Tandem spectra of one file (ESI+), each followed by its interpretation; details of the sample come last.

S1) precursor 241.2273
216.9779[11.1%],216.9511[7.8%],200.2009[100.0%] = C12H26NO+ (C2H3N lost),195.1149[3.1%],171.1161[3.1%],102.0912[4.8%] = C5H12NO+
88.0758[7.2%] = C4H10NO+,71.0859[2.7%],69.0706[2.8%],57.0704[6.7%] = C4H9+
Ion formula C14H29N2O+; adduct and structure open. Confidence 0.95. Elutes at 9.7 min.

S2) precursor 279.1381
279.1380[48.1%] = C19H19O2+ precursor,264.1145[100.0%] = C18H16O2+•,251.1425[4.5%],249.0903[2.1%],237.1283[4.6%] = C17H17O+ (C2H2O lost),236.1199[2.1%]
217.0661[5.6%] = C16H9O+ (C3H10O lost),149.0234[24.3%],81.0709[2.3%],57.0706[5.1%] = C4H9+
Ion formula C19H19O2+; adduct and structure open. Confidence 1.00. Elutes at 10.3 min.

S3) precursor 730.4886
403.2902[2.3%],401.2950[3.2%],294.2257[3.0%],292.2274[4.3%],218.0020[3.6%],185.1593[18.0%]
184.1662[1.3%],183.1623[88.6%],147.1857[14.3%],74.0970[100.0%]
No annotation. Elutes at 10.1 min.

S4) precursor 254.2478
254.2475[100.0%] = C16H32NO+ precursor,97.1016[15.8%] = C7H13+,95.0859[6.0%] = C7H11+,83.0861[22.6%] = C6H11+,81.0703[7.6%] = C6H9+,80.9484[16.1%]
71.0860[6.8%] = C5H11+,69.0704[16.7%] = C5H9+,57.0706[12.7%] = C4H9+,55.0550[6.6%] = C4H7+
Ion formula C16H32NO+; adduct and structure open. Confidence 1.00. Elutes at 10.0 min.

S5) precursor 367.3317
269.8622[5.0%],243.0566[4.3%],219.9535[4.9%],219.9313[20.7%],97.0654[4.8%] = C6H9O+,83.0862[5.6%] = C6H11+
74.0970[100.0%] = C4H12N+,57.0705[12.7%] = C4H9+
Ion formula C22H43N2O2+; adduct and structure open. Confidence 0.93. Elutes at 9.8 min.

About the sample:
Source given for the study: environmental samples
Instrument: Q Exactive
Study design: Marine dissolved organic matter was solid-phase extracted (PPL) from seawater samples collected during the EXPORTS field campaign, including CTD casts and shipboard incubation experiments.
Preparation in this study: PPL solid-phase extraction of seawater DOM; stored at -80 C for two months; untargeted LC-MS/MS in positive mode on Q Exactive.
Setting: CTD cast seawater
Material: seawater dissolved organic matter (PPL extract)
Method: LC-MS/MS positive mode, Q Exactive
Title: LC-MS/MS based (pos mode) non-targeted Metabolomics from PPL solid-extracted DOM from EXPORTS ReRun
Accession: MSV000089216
